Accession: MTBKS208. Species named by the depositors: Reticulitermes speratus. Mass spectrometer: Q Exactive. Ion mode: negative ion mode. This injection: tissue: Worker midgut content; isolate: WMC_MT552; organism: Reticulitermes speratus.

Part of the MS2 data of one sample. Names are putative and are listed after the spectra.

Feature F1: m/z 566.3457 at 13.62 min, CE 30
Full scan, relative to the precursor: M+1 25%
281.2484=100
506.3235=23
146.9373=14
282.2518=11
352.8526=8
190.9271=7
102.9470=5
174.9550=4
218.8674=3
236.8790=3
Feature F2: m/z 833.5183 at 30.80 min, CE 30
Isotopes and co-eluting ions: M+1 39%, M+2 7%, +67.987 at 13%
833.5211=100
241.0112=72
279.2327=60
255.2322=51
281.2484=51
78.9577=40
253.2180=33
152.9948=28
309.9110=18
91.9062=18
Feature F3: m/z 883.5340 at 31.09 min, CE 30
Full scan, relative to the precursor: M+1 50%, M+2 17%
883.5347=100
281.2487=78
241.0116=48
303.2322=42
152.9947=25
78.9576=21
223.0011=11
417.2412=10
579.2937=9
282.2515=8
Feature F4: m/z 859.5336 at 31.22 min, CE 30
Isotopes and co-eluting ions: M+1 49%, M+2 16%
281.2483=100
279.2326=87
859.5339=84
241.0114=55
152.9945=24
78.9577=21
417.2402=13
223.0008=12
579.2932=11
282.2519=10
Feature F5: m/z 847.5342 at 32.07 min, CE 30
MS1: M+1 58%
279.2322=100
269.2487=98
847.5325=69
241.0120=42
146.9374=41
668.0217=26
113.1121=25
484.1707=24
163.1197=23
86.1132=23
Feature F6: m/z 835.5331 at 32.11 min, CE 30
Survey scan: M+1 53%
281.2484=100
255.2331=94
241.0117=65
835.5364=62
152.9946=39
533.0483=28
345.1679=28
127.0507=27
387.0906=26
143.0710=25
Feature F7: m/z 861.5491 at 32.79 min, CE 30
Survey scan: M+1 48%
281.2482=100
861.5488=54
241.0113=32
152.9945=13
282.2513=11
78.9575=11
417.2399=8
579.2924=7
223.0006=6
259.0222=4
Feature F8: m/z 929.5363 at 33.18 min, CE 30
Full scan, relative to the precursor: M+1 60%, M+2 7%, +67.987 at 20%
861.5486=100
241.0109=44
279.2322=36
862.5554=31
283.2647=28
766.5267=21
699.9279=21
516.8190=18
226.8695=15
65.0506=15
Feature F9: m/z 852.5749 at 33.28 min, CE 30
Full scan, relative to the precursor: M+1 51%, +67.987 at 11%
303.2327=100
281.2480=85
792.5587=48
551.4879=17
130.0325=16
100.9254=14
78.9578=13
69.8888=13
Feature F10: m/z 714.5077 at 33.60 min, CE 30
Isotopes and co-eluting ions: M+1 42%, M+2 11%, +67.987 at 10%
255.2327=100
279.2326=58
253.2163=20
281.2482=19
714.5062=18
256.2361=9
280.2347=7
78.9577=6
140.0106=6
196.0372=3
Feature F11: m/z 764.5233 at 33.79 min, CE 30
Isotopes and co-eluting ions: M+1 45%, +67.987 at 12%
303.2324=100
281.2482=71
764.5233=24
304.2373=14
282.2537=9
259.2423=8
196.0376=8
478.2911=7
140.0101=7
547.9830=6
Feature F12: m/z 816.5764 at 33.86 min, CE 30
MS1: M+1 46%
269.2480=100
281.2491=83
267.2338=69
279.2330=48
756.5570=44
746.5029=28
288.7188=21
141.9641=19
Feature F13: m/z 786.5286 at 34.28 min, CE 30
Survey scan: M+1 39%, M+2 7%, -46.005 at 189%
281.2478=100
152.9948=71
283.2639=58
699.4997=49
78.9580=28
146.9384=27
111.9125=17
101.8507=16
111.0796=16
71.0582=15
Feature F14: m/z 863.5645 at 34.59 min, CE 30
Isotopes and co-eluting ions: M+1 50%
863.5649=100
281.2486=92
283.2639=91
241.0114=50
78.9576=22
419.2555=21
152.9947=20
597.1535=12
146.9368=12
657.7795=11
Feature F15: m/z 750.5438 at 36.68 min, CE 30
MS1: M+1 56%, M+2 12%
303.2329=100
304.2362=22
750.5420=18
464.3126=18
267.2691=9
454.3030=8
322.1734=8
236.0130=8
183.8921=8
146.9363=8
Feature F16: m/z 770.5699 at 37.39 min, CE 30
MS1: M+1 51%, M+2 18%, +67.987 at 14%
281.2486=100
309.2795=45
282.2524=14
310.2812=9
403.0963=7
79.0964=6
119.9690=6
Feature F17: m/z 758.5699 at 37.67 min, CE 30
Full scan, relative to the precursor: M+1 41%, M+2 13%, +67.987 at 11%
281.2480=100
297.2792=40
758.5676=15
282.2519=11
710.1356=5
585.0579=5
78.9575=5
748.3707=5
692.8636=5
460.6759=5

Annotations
F1 (566.3457): Ion C27H53NO9P-, likely [M+HCOO]- of C26H52NO7P; structure open. Likely class: Glycerophospholipids. (p = 0.91).
Peak assignments: 281.2484 C18H33O2-
F2 (833.5183): Level 3: PI 34:2 | C43H79O13P | [M-H]-.
Peak assignments: 253.2180 C16H29O2- | 833.5211 C43H78O13P- (precursor)
F3 (883.5340): PI 18:1_20:4, C47H81O13P, [M-H]-; phosphatidylinositol by its class-specific fragments.
Peak assignments: 223.0011 C6H8O7P- | 241.0116 C6H10O8P- | 281.2487 C18H33O2- | 417.2412 C21H38O6P- | 883.5347 C47H80O13P- (precursor)
F4 (859.5336): phosphatidylinositol; PI 18:1_18:2; C45H81O13P; [M-H]-.
F5 (847.5342): Head-group and chain ions give phosphatidylinositol: PI 17:0_18:2, C44H81O13P, [M-H]-.
Peak assignments: 241.0120 C6H10O8P- | 269.2487 C17H33O2- | 847.5325 C44H80O13P- (precursor)
F6 (835.5331): phosphatidylinositol; PI 16:0_18:1; C43H81O13P; [M-H]-. Chain lengths come from the fragments; sn-positions and double-bond positions are open.
Peak assignments: 143.0710 C7H11O3- | 241.0117 C6H10O8P- | 255.2331 C16H31O2- | 835.5364 C43H80O13P- (precursor)
F7 (861.5491): Head-group and chain ions give phosphatidylinositol: PI 18:1_18:1, C45H83O13P, [M-H]-.
F8 (929.5363): Lipid PI 36:2 (C45H83O13P, [M-H+HCOONa]-); chains and positions are not fixed. This ion alone may not settle the call. (p = 0.92).
Peak assignments: 241.0109 C4H11NaO8P- | 279.2322 C16H32NaO2- | 283.2647 C18H35O2- | 766.5267 C43H74O11-•
F9 (852.5749): [M+HCOO]- of PC 18:1_20:4, C46H82NO8P (rule-based lipid annotation).
Peak assignments: 792.5587 C45H79NO8P- (C2H4O2 lost)
F10 (714.5077): Head-group and chain ions give phosphatidylethanolamine: PE 16:0_18:2, C39H74NO8P, [M-H]-.
F11 (764.5233): Head-group and chain ions give phosphatidylethanolamine: PE 18:1_20:4, C43H76NO8P, [M-H]-.
Peak assignments: 196.0376 C5H11NO5P- | 764.5233 C43H75NO8P- (precursor)
F12 (816.5764): phosphatidylcholine; PC 35:2; C43H82NO8P; [M+HCOO]-.
Peak assignments: 267.2338 C17H31O2- | 279.2330 C18H31O2- | 281.2491 C18H33O2- | 756.5570 C42H79NO8P- (C2H4O2 lost)
F13 (786.5286): Level 3: PS 18:1_18:1 | C42H78NO10P | [M-H]-. Chain lengths come from the fragments; sn-positions and double-bond positions are open.
Peak assignments: 699.4997 C39H72O8P- (C3H5NO2 lost)
F14 (863.5645): phosphatidylinositol; PI 18:0_18:1; C45H85O13P; [M-H]-.
Peak assignments: 281.2486 C18H33O2- | 863.5649 C45H84O13P- (precursor)
F15 (750.5438): Lipid PE O-38:5 (C43H78NO7P, [M-H]-); chains and positions are not fixed. (p = 0.91).
Peak assignments: 236.0130 C10H7NO4P- | 303.2329 C20H31O2- | 750.5420 C43H77NO7P- (precursor)
F16 (770.5699): Ion C43H81NO8P-, likely [M-H]- of C43H82NO8P; structure open. (p = 0.96).
Peak assignments: 281.2486 C18H33O2-
F17 (758.5699): phosphatidylethanolamine; PE 18:1_19:0; C42H82NO8P; [M-H]-.
